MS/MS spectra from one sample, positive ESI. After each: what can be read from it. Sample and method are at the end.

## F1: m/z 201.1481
67.055 : 22 [C5H7+ (C6H14O3 lost)]; 81.070 : 48 [C6H9+ (C5H12O3 lost)]; 95.086 : 7 [C7H11+ (C4H10O3 lost)];
99.081 : 7 [C6H11O+ (C5H10O2 lost)]; 109.101 : 8 [C8H13+ (C3H8O3 lost)]; 123.117 : 100 [C9H15+ (C2H6O3 lost)];
133.101 : 10 [C10H13+ (CH8O3 lost)]; 141.127 : 14 [C9H17O+ (C2H4O2 lost)]; 145.101 : 11;
151.112 : 14 [C10H15O+ (CH6O2 lost)]; 159.117 : 9; 169.122 : 14 [C10H17O2+ (CH4O lost)];
173.096 : 12; 173.132 : 9
Annotation: Ion C11H21O3+, likely [M+H]+ of C11H20O3; structure open. Retention 487 s.

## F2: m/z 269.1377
95.086 : 6 [C7H11+ (C7H10O5 lost)]; 107.086 : 12 [C8H11+ (C6H10O5 lost)]; 121.101 : 10 [C9H13+ (C5H8O5 lost)];
135.080 : 9 [C9H11O+ (C5H10O4 lost)]; 139.112 : 6 [C9H15O+ (C5H6O4 lost)]; 149.096 : 16 [C10H13O+ (C4H8O4 lost)];
167.106 : 26 [C10H15O2+ (C4H6O3 lost)]; 177.091 : 14 [C11H13O2+ (C3H8O3 lost)]; 191.106 : 6 [C12H15O2+ (C2H6O3 lost)];
195.101 : 100 [C11H15O3+ (C3H6O2 lost)]; 205.086 : 7 [C12H13O3+ (C2H8O2 lost)]; 209.117 : 17 [C12H17O3+ (C2H4O2 lost)];
237.112 : 52 [C13H17O4+ (CH4O lost)]; 269.138 : 19 [precursor]
Annotation: Ion C14H21O5+, likely [M+H]+ of C14H20O5; structure open. Retention 488 s.

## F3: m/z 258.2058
68.896 : 4; 81.070 : 9 [C6H9+ (C8H19NO3 lost)]; 83.086 : 6 [C6H11+ (C8H17NO3 lost)];
95.086 : 7 [C7H11+ (C7H17NO3 lost)]; 97.102 : 5 [C7H13+ (C7H15NO3 lost)]; 107.086 : 6 [C8H11+ (C6H17NO3 lost)];
121.101 : 5 [C9H13+ (C5H15NO3 lost)]; 163.148 : 20 [C12H19+ (C2H9NO3 lost)]; 173.132 : 7 [C13H17+ (CH11NO3 lost)];
180.174 : 19 [C12H22N+ (C2H6O3 lost)]; 181.158 : 11 [C12H21O+ (C2H7NO2 lost)]; 198.185 : 4;
226.180 : 100 [C13H24NO2+ (CH4O lost)]; 258.206 : 4 [precursor]
Annotation: Ion C14H28NO3+, likely [M+H]+ of C14H27NO3; structure open. Retention 489 s.
Possible structures for C14H27NO3 [M+H]+ (probability): COC(=O)CCCCCCCCCCCC(N)=O (in silico), p=0.09; 14-amino-14-oxotetradecanoic acid, NC(=O)CCCCCCCCCCCCC(=O)O (in silico), p=0.03; other, p=0.88

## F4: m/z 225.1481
81.070 : 17 [C6H9+ (C7H12O3 lost)]; 109.101 : 20 [C8H13+ (C5H8O3 lost)]; 121.101 : 19 [C9H13+ (C4H8O3 lost)];
123.117 : 21 [C9H15+ (C4H6O3 lost)]; 133.101 : 47 [C10H13+ (C3H8O3 lost)]; 137.096 : 19 [C9H13O+ (C4H8O2 lost)];
147.117 : 55 [C11H15+ (C2H6O3 lost)]; 151.112 : 100 [C10H15O+ (C3H6O2 lost)]; 165.091 : 74 [C10H13O2+ (C3H8O lost)];
165.127 : 79 [C11H17O+ (C2H4O2 lost)]; 175.112 : 31 [C12H15O+ (CH6O2 lost)]; 193.122 : 63 [C12H17O2+ (CH4O lost)];
207.138 : 24 [C13H19O2+ (H2O lost)]; 225.148 : 83 [precursor]
Annotation: Ion C13H21O3+, likely [M+H]+ of C13H20O3; structure open. Retention 490 s.

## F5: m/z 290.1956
67.055 : 4; 109.101 : 8 [C8H13+ (C6H15NO5 lost)]; 111.044 : 18 [C6H7O2+ (C8H21NO3 lost)];
135.117 : 4 [C10H15+ (C4H13NO5 lost)]; 153.127 : 17 [C10H17O+ (C4H11NO4 lost)]; 163.112 : 21 [C11H15O+ (C3H13NO4 lost)];
173.096 : 4; 181.122 : 35 [C11H17O2+ (C3H11NO3 lost)]; 191.106 : 41 [C12H15O2+ (C2H13NO3 lost)];
209.117 : 29 [C12H17O3+ (C2H11NO2 lost)]; 227.127 : 100 [C12H19O4+ (C2H9NO lost)]; 241.143 : 53 [C13H21O4+ (CH7NO lost)]
Annotation: Ion C14H28NO5+, likely [M+NH4]+ of C14H24O5; structure open. Retention 491 s.

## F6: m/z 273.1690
109.101 : 16 [C8H13+ (C6H12O5 lost)]; 111.044 : 43 [C6H7O2+ (C8H18O3 lost)]; 135.117 : 15 [C10H15+ (C4H10O5 lost)];
145.101 : 17 [C11H13+ (C3H12O5 lost)]; 153.127 : 32 [C10H17O+ (C4H8O4 lost)]; 163.112 : 54 [C11H15O+ (C3H10O4 lost)];
171.117 : 17 [C13H15+ (CH10O5 lost)]; 181.122 : 75 [C11H17O2+ (C3H8O3 lost)]; 191.106 : 76 [C12H15O2+ (C2H10O3 lost)];
209.117 : 31 [C12H17O3+ (C2H8O2 lost)]; 213.127 : 16; 227.127 : 100 [C12H19O4+ (C2H6O lost)];
241.143 : 15 [C13H21O4+ (CH4O lost)]; 255.137 : 24
Annotation: Ion C14H25O5+, likely [M+H]+ of C14H24O5; structure open. Retention 491 s.

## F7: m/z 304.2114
81.070 : 14 [C6H9+]; 95.086 : 10 [C7H11+]; 125.060 : 14 [C7H9O2+ (C8H21NO3 lost)];
135.117 : 11 [C10H15+ (C5H15NO5 lost)]; 149.132 : 9 [C11H17+ (C4H13NO5 lost)]; 159.117 : 26 [C12H15+ (C3H15NO5 lost)];
177.127 : 80 [C12H17O+ (C3H13NO4 lost)]; 179.143 : 9 [C12H19O+ (C3H11NO4 lost)]; 205.122 : 12 [C13H17O2+ (C2H13NO3 lost)];
209.153 : 100 [C13H21O2+ (C2H9NO3 lost)]; 223.132 : 10 [C13H19O3+ (C2H11NO2 lost)]; 237.148 : 11 [C14H21O3+ (CH9NO2 lost)];
255.159 : 37 [C14H23O4+ (CH7NO lost)]; 287.185 : 8
Annotation: Ion C15H30NO5+, likely [M+NH4]+ of C15H26O5; structure open. Retention 491 s.

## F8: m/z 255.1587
95.086 : 39 [C7H11+ (C7H12O4 lost)]; 107.086 : 37 [C8H11+ (C6H12O4 lost)]; 109.101 : 50 [C8H13+ (C6H10O4 lost)];
125.060 : 74 [C7H9O2+ (C7H14O2 lost)]; 135.117 : 37 [C10H15+ (C4H8O4 lost)]; 159.117 : 42 [C12H15+ (C2H8O4 lost)];
177.127 : 100 [C12H17O+ (C2H6O3 lost)]; 181.086 : 34 [C10H13O3+ (C4H10O lost)]; 191.179 : 45;
199.096 : 40 [C10H15O4+ (C4H8 lost)]; 219.174 : 39; 223.133 : 38 [C13H19O3+ (CH4O lost)];
237.184 : 80; 255.159 : 35 [precursor]
Annotation: Ion formula C14H23O4+; adduct and structure open. Retention 492 s.

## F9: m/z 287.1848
67.055 : 9 [C5H7+]; 81.070 : 29 [C6H9+]; 93.070 : 9 [C7H9+ (C8H18O5 lost)];
95.086 : 19 [C7H11+ (C8H16O5 lost)]; 125.060 : 23 [C7H9O2+ (C8H18O3 lost)]; 133.101 : 11 [C10H13+ (C5H14O5 lost)];
135.117 : 23 [C10H15+ (C5H12O5 lost)]; 149.132 : 15 [C11H17+ (C4H10O5 lost)]; 159.117 : 50 [C12H15+ (C3H12O5 lost)];
177.127 : 100 [C12H17O+ (C3H10O4 lost)]; 205.122 : 15 [C13H17O2+ (C2H10O3 lost)]; 209.153 : 67 [C13H21O2+ (C2H6O3 lost)];
237.148 : 11 [C14H21O3+ (CH6O2 lost)]; 255.159 : 22 [C14H23O4+ (CH4O lost)]
Annotation: Ion C15H27O5+, likely [M+H]+ of C15H26O5; structure open. Retention 492 s.

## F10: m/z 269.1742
81.070 : 24 [C6H9+ (C9H16O4 lost)]; 93.070 : 22 [C7H9+ (C8H16O4 lost)]; 95.086 : 26 [C7H11+ (C8H14O4 lost)];
107.086 : 33 [C8H11+ (C7H14O4 lost)]; 111.044 : 62 [C6H7O2+ (C9H18O2 lost)]; 121.101 : 34 [C9H13+ (C6H12O4 lost)];
153.091 : 36 [C9H13O2+ (C6H12O2 lost)]; 163.148 : 25 [C12H19+ (C3H6O4 lost)]; 181.158 : 91 [C12H21O+ (C3H4O3 lost)];
195.101 : 32 [C11H15O3+ (C4H10O lost)]; 209.153 : 39 [C13H21O2+ (C2H4O2 lost)]; 237.112 : 21;
237.148 : 59 [C14H21O3+ (CH4O lost)]; 255.159 : 100 [C14H23O4+ (CH2 lost)]
Annotation: Ion formula C15H25O4+; adduct and structure open. Retention 492 s.

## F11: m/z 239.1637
57.034 : 22 [C3H5O+ (C11H18O2 lost)]; 81.070 : 31 [C6H9+ (C8H14O3 lost)]; 95.086 : 22 [C7H11+ (C7H12O3 lost)];
105.070 : 26 [C8H9+ (C6H14O3 lost)]; 119.086 : 24 [C9H11+ (C5H12O3 lost)]; 121.101 : 28 [C9H13+ (C5H10O3 lost)];
133.101 : 20 [C10H13+ (C4H10O3 lost)]; 161.132 : 98 [C12H17+ (C2H6O3 lost)]; 175.148 : 28 [C13H19+ (CH2O2 + H2O lost)];
179.143 : 25 [C12H19O+ (C2H4O2 lost)]; 189.127 : 31 [C13H17O+ (CH6O2 lost)]; 207.138 : 84 [C13H19O2+ (CH4O lost)];
211.169 : 61 [C13H23O2+ (CO lost)]; 239.164 : 100 [precursor]
Annotation: Ion formula C14H23O3+; adduct and structure open. Retention 492 s.

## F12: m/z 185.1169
55.019 : 5 [C3H3O+ (C7H14O2 lost)]; 55.055 : 55 [C4H7+ (C6H10O3 lost)]; 67.055 : 13 [C5H7+ (C5H10O3 lost)];
69.034 : 7 [C4H5O+ (C6H12O2 lost)]; 69.070 : 10 [C5H9+ (C5H8O3 lost)]; 79.055 : 16 [C6H7+ (C4H10O3 lost)];
81.070 : 14 [C6H9+ (C4H8O3 lost)]; 83.050 : 4; 83.086 : 46 [C6H11+ (C4H6O3 lost)];
93.070 : 9 [C7H9+ (C3H8O3 lost)]; 97.101 : 100 [C7H13+ (C3H4O3 lost)]; 107.086 : 32 [C8H11+ (C2H6O3 lost)];
125.096 : 52 [C8H13O+ (C2H4O2 lost)]; 135.080 : 8 [C9H11O+ (CH6O2 lost)]
Annotation: Ion formula C10H17O3+; adduct and structure open. Retention 494 s.

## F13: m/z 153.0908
55.055 : 17 [C4H7+ (C5H6O2 lost)]; 67.055 : 12 [C5H7+ (C4H6O2 lost)]; 69.070 : 7 [C5H9+ (C4H4O2 lost)];
79.055 : 64 [C6H7+ (C3H6O2 lost)]; 81.070 : 20 [C6H9+ (C3H4O2 lost)]; 93.070 : 29 [C7H9+ (C2H4O2 lost)];
97.102 : 13 [C7H13+ (C2O2 lost)]; 107.086 : 82 [C8H11+ (CH2O2 lost)]; 109.065 : 9 [C7H9O+ (C2H4O lost)];
111.081 : 40 [C7H11O+ (C2H2O lost)]; 117.070 : 9 [C9H9+ (2 H2O lost)]; 125.096 : 100 [C8H13O+ (CO lost)];
135.080 : 40 [C9H11O+ (H2O lost)]; 153.091 : 51 [precursor]
Annotation: Ion formula C9H13O2+; adduct and structure open. Possibly formed in the source. Retention 495 s.

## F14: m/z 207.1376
79.055 : 8 [C6H7+ (C7H12O2 lost)]; 81.070 : 17 [C6H9+ (C7H10O2 lost)]; 93.070 : 8 [C7H9+ (C6H10O2 lost)];
95.086 : 10 [C7H11+ (C6H8O2 lost)]; 105.070 : 20 [C8H9+ (C5H10O2 lost)]; 119.086 : 30 [C9H11+ (C4H8O2 lost)];
123.080 : 23 [C8H11O+ (C5H8O lost)]; 133.101 : 22 [C10H13+ (C3H6O2 lost)]; 147.117 : 15 [C11H15+ (C2H4O2 lost)];
161.132 : 100 [C12H17+ (CH2O2 lost)]; 171.117 : 9 [C13H15+ (2 H2O lost)]; 179.143 : 17 [C12H19O+ (CO lost)];
189.127 : 27 [C13H17O+ (H2O lost)]; 207.138 : 87 [precursor]
Annotation: Ion formula C13H19O2+; adduct and structure open. Retention 495 s.

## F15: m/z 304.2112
81.070 : 10 [C6H9+]; 95.086 : 12 [C7H11+]; 111.044 : 13 [C6H7O2+ (C9H23NO3 lost)];
135.117 : 11 [C10H15+ (C5H15NO5 lost)]; 139.075 : 13 [C8H11O2+ (C7H19NO3 lost)]; 149.132 : 10 [C11H17+ (C4H13NO5 lost)];
159.117 : 36 [C12H15+ (C3H15NO5 lost)]; 177.127 : 69 [C12H17O+ (C3H13NO4 lost)]; 179.143 : 12 [C12H19O+ (C3H11NO4 lost)];
205.122 : 12 [C13H17O2+ (C2H13NO3 lost)]; 209.153 : 100 [C13H21O2+ (C2H9NO3 lost)]; 223.132 : 33 [C13H19O3+ (C2H11NO2 lost)];
237.148 : 13 [C14H21O3+ (CH9NO2 lost)]; 255.159 : 42 [C14H23O4+ (CH7NO lost)]
Annotation: Ion C15H30NO5+, likely [M+NH4]+ of C15H26O5; structure open. Retention 499 s.

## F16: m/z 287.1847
67.055 : 14 [C5H7+]; 81.070 : 26 [C6H9+]; 93.070 : 13 [C7H9+ (C8H18O5 lost)];
95.086 : 20 [C7H11+ (C8H16O5 lost)]; 111.044 : 23 [C6H7O2+ (C9H20O3 lost)]; 135.117 : 22 [C10H15+ (C5H12O5 lost)];
139.075 : 20 [C8H11O2+ (C7H16O3 lost)]; 149.132 : 13 [C11H17+ (C4H10O5 lost)]; 159.117 : 59 [C12H15+ (C3H12O5 lost)];
177.127 : 100 [C12H17O+ (C3H10O4 lost)]; 205.122 : 17 [C13H17O2+ (C2H10O3 lost)]; 209.153 : 74 [C13H21O2+ (C2H6O3 lost)];
223.132 : 33 [C13H19O3+ (C2H8O2 lost)]; 255.159 : 13
Annotation: Ion C15H27O5+, likely [M+H]+ of C15H26O5; structure open. Retention 499 s.

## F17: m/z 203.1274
55.055 : 15 [C4H7+ (C6H12O4 lost)]; 67.055 : 6 [C5H7+ (C5H12O4 lost)]; 69.034 : 5 [C4H5O+ (C6H14O3 lost)];
83.086 : 23 [C6H11+ (C4H8O4 lost)]; 93.070 : 6 [C7H9+ (C3H10O4 lost)]; 97.101 : 72 [C7H13+ (C3H6O4 lost)];
107.086 : 20 [C8H11+ (C2H8O4 lost)]; 125.096 : 100 [C8H13O+ (C2H6O3 lost)]; 135.080 : 16 [C9H11O+ (CH8O3 lost)];
153.091 : 16 [C9H13O2+ (CH6O2 lost)]; 157.101 : 10; 157.122 : 8 [C9H17O2+ (CH2O2 lost)];
175.111 : 9; 203.128 : 34 [precursor]
Annotation: Ion formula C10H19O4+; adduct and structure open. Possibly formed in the source. Retention 499 s.

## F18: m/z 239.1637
95.086 : 18 [C7H11+ (C7H12O3 lost)]; 119.086 : 24 [C9H11+ (C5H12O3 lost)]; 121.101 : 16 [C9H13+ (C5H10O3 lost)];
123.080 : 15 [C8H11O+ (C6H12O2 lost)]; 133.101 : 22 [C10H13+ (C4H10O3 lost)]; 147.117 : 22 [C11H15+ (C3H8O3 lost)];
161.132 : 88 [C12H17+ (C2H6O3 lost)]; 165.091 : 17 [C10H13O2+ (C4H10O lost)]; 179.106 : 17 [C11H15O2+ (C3H8O lost)];
179.143 : 37 [C12H19O+ (C2H4O2 lost)]; 189.127 : 35 [C13H17O+ (CH6O2 lost)]; 207.138 : 100 [C13H19O2+ (CH4O lost)];
221.153 : 30 [C14H21O2+ (H2O lost)]; 239.164 : 62 [precursor]
Annotation: Ion formula C14H23O3+; adduct and structure open. Retention 500 s.

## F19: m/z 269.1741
57.071 : 79 [C4H9+]; 95.086 : 60 [C7H11+ (C8H14O4 lost)]; 107.086 : 57 [C8H11+ (C7H14O4 lost)];
109.101 : 57 [C8H13+ (C7H12O4 lost)]; 121.101 : 42 [C9H13+ (C6H12O4 lost)]; 125.096 : 53 [C8H13O+ (C7H12O3 lost)];
153.091 : 100 [C9H13O2+ (C6H12O2 lost)]; 191.143 : 44 [C13H19O+ (C2H6O3 lost)]; 195.101 : 58 [C11H15O3+ (C4H10O lost)];
209.153 : 48 [C13H21O2+ (C2H4O2 lost)]; 219.138 : 75 [C14H19O2+ (CH6O2 lost)]; 237.148 : 53 [C14H21O3+ (CH4O lost)];
251.164 : 52 [C15H23O3+ (H2O lost)]; 269.175 : 74 [precursor]
Annotation: Ion formula C15H25O4+; adduct and structure open. Retention 501 s.

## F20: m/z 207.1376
95.086 : 25 [C7H11+ (C6H8O2 lost)]; 109.101 : 32 [C8H13+ (C5H6O2 lost)]; 119.086 : 39 [C9H11+ (C4H8O2 lost)];
121.065 : 27 [C8H9O+ (C5H10O lost)]; 133.101 : 32 [C10H13+ (C3H6O2 lost)]; 147.080 : 28 [C10H11O+ (C3H8O lost)];
147.117 : 48 [C11H15+ (C2H4O2 lost)]; 149.096 : 27 [C10H13O+ (C3H6O lost)]; 161.132 : 63 [C12H17+ (CH2O2 lost)];
175.075 : 31; 175.111 : 39 [C12H15O+ (CH4O lost)]; 179.143 : 34 [C12H19O+ (CO lost)];
189.127 : 28 [C13H17O+ (H2O lost)]; 207.138 : 100 [precursor]
Annotation: Ion formula C13H19O2+; adduct and structure open. Retention 502 s.

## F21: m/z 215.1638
55.055 : 6 [C4H7+ (C8H16O3 lost)]; 71.050 : 8 [C4H7O+ (C8H16O2 lost)]; 73.065 : 9 [C4H9O+ (C8H14O2 lost)];
81.070 : 46 [C6H9+ (C6H14O3 lost)]; 83.086 : 23 [C6H11+ (C6H12O3 lost)]; 95.086 : 43 [C7H11+ (C5H12O3 lost)];
97.101 : 15 [C7H13+ (C5H10O3 lost)]; 105.070 : 9 [C8H9+ (C4H14O3 lost)]; 107.086 : 17 [C8H11+ (C4H12O3 lost)];
137.132 : 53 [C10H17+ (C2H6O3 lost)]; 147.117 : 33 [C11H15+ (CH8O3 lost)]; 155.143 : 9 [C10H19O+ (C2H4O2 lost)];
165.127 : 7 [C11H17O+ (CH6O2 lost)]; 201.148 : 100 [C11H21O3+ (CH2 lost)]
Annotation: Ion C12H23O3+, likely [M+H]+ of C12H22O3; structure open. Retention 502 s.

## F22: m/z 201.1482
71.050 : 18 [C4H7O+ (C7H14O2 lost)]; 73.065 : 16 [C4H9O+ (C7H12O2 lost)]; 81.070 : 77 [C6H9+ (C5H12O3 lost)];
83.086 : 37 [C6H11+ (C5H10O3 lost)]; 95.086 : 73 [C7H11+ (C4H10O3 lost)]; 97.101 : 25 [C7H13+ (C4H8O3 lost)];
105.070 : 15 [C8H9+ (C3H12O3 lost)]; 107.086 : 30 [C8H11+ (C3H10O3 lost)]; 137.132 : 80 [C10H17+ (CH2O2 + H2O lost)];
141.127 : 100 [C9H17O+ (C2H4O2 lost)]; 147.117 : 42 [C11H15+ (3 H2O lost)]; 169.122 : 46 [C10H17O2+ (CH4O lost)];
186.104 : 14; 201.148 : 82 [precursor]
Annotation: Ion formula C11H21O3+; adduct and structure open. Possibly formed in the source. Retention 502 s.

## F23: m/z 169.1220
67.055 : 4 [C5H7+ (C5H10O2 lost)]; 71.050 : 21 [C4H7O+ (C6H10O lost)]; 71.086 : 25 [C5H11+ (C5H6O2 lost)];
81.070 : 11 [C6H9+ (C4H8O2 lost)]; 95.086 : 3; 99.081 : 25 [C6H11O+ (C4H6O lost)];
109.065 : 3; 123.117 : 3; 141.127 : 100 [C9H17O+ (CO lost)]
Annotation: Ion formula C10H17O2+; adduct and structure open. Possibly formed in the source. Possibly an in-source product of F22. Retention 504 s.

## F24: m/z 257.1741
81.070 : 6 [C6H9+ (C8H16O4 lost)]; 95.086 : 8 [C7H11+ (C7H14O4 lost)]; 119.086 : 9 [C9H11+ (C5H14O4 lost)];
123.080 : 5 [C8H11O+ (C6H14O3 lost)]; 133.101 : 6 [C10H13+ (C4H12O4 lost)]; 147.117 : 11 [C11H15+ (C3H10O4 lost)];
161.132 : 36 [C12H17+ (C2H8O4 lost)]; 179.143 : 48 [C12H19O+ (C2H6O3 lost)]; 189.127 : 20 [C13H17O+ (CH8O3 lost)];
207.138 : 100 [C13H19O2+ (CH6O2 lost)]; 211.169 : 7 [C13H23O2+ (CH2O2 lost)]; 225.148 : 19 [C13H21O3+ (CH4O lost)];
239.164 : 31 [C14H23O3+ (H2O lost)]; 243.159 : 6 [C13H23O4+ (CH2 lost)]
Annotation: Ion C14H25O4+, likely [M+H]+ of C14H24O4; structure open. Retention 505 s.

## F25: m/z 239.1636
57.034 : 24 [C3H5O+ (C11H18O2 lost)]; 95.050 : 19 [C6H7O+ (C8H16O2 lost)]; 95.086 : 15 [C7H11+ (C7H12O3 lost)];
109.065 : 21 [C7H9O+ (C7H14O2 lost)]; 119.086 : 14 [C9H11+ (C5H12O3 lost)]; 121.101 : 13 [C9H13+ (C5H10O3 lost)];
147.117 : 12 [C11H15+ (C3H8O3 lost)]; 161.132 : 33 [C12H17+ (C2H6O3 lost)]; 179.143 : 31 [C12H19O+ (C2H4O2 lost)];
189.127 : 23 [C13H17O+ (CH6O2 lost)]; 207.138 : 75 [C13H19O2+ (CH4O lost)]; 211.169 : 39 [C13H23O2+ (CO lost)];
221.153 : 47 [C14H21O2+ (H2O lost)]; 239.164 : 100 [precursor]
Annotation: Ion formula C14H23O3+; adduct and structure open. Retention 506 s.

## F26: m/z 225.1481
95.086 : 11 [C7H11+ (C6H10O3 lost)]; 105.070 : 12 [C8H9+ (C5H12O3 lost)]; 111.044 : 13 [C6H7O2+ (C7H14O lost)];
119.086 : 12 [C9H11+ (C4H10O3 lost)]; 147.117 : 100 [C11H15+ (C2H6O3 lost)]; 149.132 : 13 [C11H17+ (C2H4O3 lost)];
161.132 : 11 [C12H17+ (CH2O2 + H2O lost)]; 165.127 : 14 [C11H17O+ (C2H4O2 lost)]; 175.111 : 19 [C12H15O+ (CH6O2 lost)];
179.143 : 15 [C12H19O+ (CH2O2 lost)]; 183.138 : 33 [C11H19O2+ (C2H2O lost)]; 193.122 : 27 [C12H17O2+ (CH4O lost)];
207.138 : 28 [C13H19O2+ (H2O lost)]; 225.148 : 56 [precursor]
Annotation: Ion formula C13H21O3+; adduct and structure open. Retention 506 s.

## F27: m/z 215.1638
57.071 : 13 [C4H9+ (C8H14O3 lost)]; 71.086 : 11 [C5H11+ (C7H12O3 lost)]; 81.070 : 58 [C6H9+ (C6H14O3 lost)];
83.086 : 25 [C6H11+ (C6H12O3 lost)]; 95.086 : 58 [C7H11+ (C5H12O3 lost)]; 97.101 : 15 [C7H13+ (C5H10O3 lost)];
102.001 : 52; 103.004 : 15; 107.086 : 18 [C8H11+ (C4H12O3 lost)];
137.132 : 87 [C10H17+ (C2H6O3 lost)]; 147.117 : 40 [C11H15+ (CH8O3 lost)]; 155.143 : 10 [C10H19O+ (C2H4O2 lost)];
165.127 : 12 [C11H17O+ (CH6O2 lost)]; 201.148 : 100 [C11H21O3+ (CH2 lost)]
Annotation: Ion C12H23O3+, likely [M+H]+ of C12H22O3; structure open. Retention 508 s.

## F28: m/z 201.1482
81.070 : 30 [C6H9+ (C5H12O3 lost)]; 83.086 : 12 [C6H11+ (C5H10O3 lost)]; 95.086 : 23 [C7H11+ (C4H10O3 lost)];
105.070 : 11 [C8H9+ (C3H12O3 lost)]; 107.086 : 10 [C8H11+ (C3H10O3 lost)]; 123.117 : 17 [C9H15+ (C2H6O3 lost)];
137.132 : 22 [C10H17+ (CH2O2 + H2O lost)]; 141.127 : 100 [C9H17O+ (C2H4O2 lost)]; 145.101 : 15;
147.117 : 14 [C11H15+ (3 H2O lost)]; 159.117 : 13; 169.122 : 49 [C10H17O2+ (CH4O lost)];
173.096 : 14; 201.148 : 27 [precursor]
Annotation: Ion formula C11H21O3+; adduct and structure open. Possibly formed in the source. Retention 508 s.

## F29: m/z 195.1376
57.071 : 48 [C4H9+ (C8H10O2 lost)]; 93.070 : 26 [C7H9+ (C5H10O2 lost)]; 95.086 : 35 [C7H11+ (C5H8O2 lost)];
107.086 : 34 [C8H11+ (C4H8O2 lost)]; 109.101 : 65 [C8H13+ (C4H6O2 lost)]; 111.081 : 43 [C7H11O+ (C5H8O lost)];
121.101 : 34 [C9H13+ (C3H6O2 lost)]; 135.117 : 51 [C10H15+ (C2H4O2 lost)]; 139.075 : 31 [C8H11O2+ (C4H8 lost)];
149.132 : 79 [C11H17+ (CH2O2 lost)]; 153.127 : 32 [C10H17O+ (C2H2O lost)]; 167.143 : 46 [C11H19O+ (CO lost)];
177.127 : 27 [C12H17O+ (H2O lost)]; 195.138 : 100 [precursor]
Annotation: Ion formula C12H19O2+; adduct and structure open. Retention 508 s.

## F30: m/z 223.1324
81.070 : 15 [C6H9+ (C7H10O3 lost)]; 83.050 : 20 [C5H7O+ (C8H12O2 lost)]; 93.070 : 16 [C7H9+ (C6H10O3 lost)];
95.086 : 15 [C7H11+ (C6H8O3 lost)]; 97.065 : 25 [C6H9O+ (C7H10O2 lost)]; 107.086 : 15 [C8H11+ (C5H8O3 lost)];
113.060 : 14 [C6H9O2+ (C7H10O lost)]; 125.060 : 19 [C7H9O2+ (C6H10O lost)]; 135.117 : 23 [C10H15+ (C3H4O3 lost)];
153.127 : 100 [C10H17O+ (C3H2O2 lost)]; 163.111 : 16 [C11H15O+ (C2H4O2 lost)]; 177.127 : 19 [C12H17O+ (CH2O2 lost)];
205.122 : 26 [C13H17O2+ (H2O lost)]; 223.133 : 33 [precursor]
Annotation: Ion formula C13H19O3+; adduct and structure open. Retention 508 s.

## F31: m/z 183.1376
55.055 : 15 [C4H7+ (C7H12O2 lost)]; 57.034 : 100 [C3H5O+ (C8H14O lost)]; 67.055 : 18 [C5H7+ (C6H12O2 lost)];
69.070 : 12 [C5H9+ (C6H10O2 lost)]; 81.070 : 86 [C6H9+ (C5H10O2 lost)]; 83.086 : 15 [C6H11+ (C5H8O2 lost)];
85.065 : 14 [C5H9O+ (C6H10O lost)]; 93.070 : 14 [C7H9+ (C4H10O2 lost)]; 95.086 : 83 [C7H11+ (C4H8O2 lost)];
97.101 : 14 [C7H13+ (C4H6O2 lost)]; 113.964 : 22; 131.974 : 11;
137.132 : 46 [C10H17+ (CH2O2 lost)]; 147.117 : 16 [C11H15+ (2 H2O lost)]
Annotation: Ion formula C11H19O2+; adduct and structure open. Retention 509 s.

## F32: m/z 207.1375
95.086 : 18 [C7H11+ (C6H8O2 lost)]; 105.070 : 21 [C8H9+ (C5H10O2 lost)]; 115.964 : 18;
119.086 : 41 [C9H11+ (C4H8O2 lost)]; 133.101 : 36 [C10H13+ (C3H6O2 lost)]; 147.080 : 26 [C10H11O+ (C3H8O lost)];
147.117 : 42 [C11H15+ (C2H4O2 lost)]; 149.132 : 16 [C11H17+ (C2H2O2 lost)]; 161.132 : 56 [C12H17+ (CH2O2 lost)];
179.143 : 35 [C12H19O+ (CO lost)]; 189.091 : 21; 189.127 : 29 [C13H17O+ (H2O lost)];
189.163 : 20; 207.138 : 100 [precursor]
Annotation: Ion formula C13H19O2+; adduct and structure open. Retention 510 s.

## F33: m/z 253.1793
81.070 : 20 [C6H9+ (C9H16O3 lost)]; 95.086 : 20 [C7H11+ (C8H14O3 lost)]; 109.101 : 13 [C8H13+ (C7H12O3 lost)];
119.086 : 13 [C9H11+ (C6H14O3 lost)]; 123.080 : 22 [C8H11O+ (C7H14O2 lost)]; 123.117 : 16 [C9H15+ (C6H10O3 lost)];
133.101 : 17 [C10H13+ (C5H12O3 lost)]; 175.148 : 15 [C13H19+ (C2H6O3 lost)]; 197.117 : 15 [C11H17O3+ (C4H8 lost)];
221.153 : 26 [C14H21O2+ (CH4O lost)]; 225.148 : 50 [C13H21O3+ (C2H4 lost)]; 225.185 : 14 [C14H25O2+ (CO lost)];
235.169 : 20 [C15H23O2+ (H2O lost)]; 253.179 : 100 [precursor]
Annotation: Ion formula C15H25O3+; adduct and structure open. Possibly formed in the source. Retention 512 s.

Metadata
Source given for the study: environmental samples
This injection: method: laboratory 9; extract: PPL solid-phase extraction; material: marine dissolved organic matter, PPL extract
Data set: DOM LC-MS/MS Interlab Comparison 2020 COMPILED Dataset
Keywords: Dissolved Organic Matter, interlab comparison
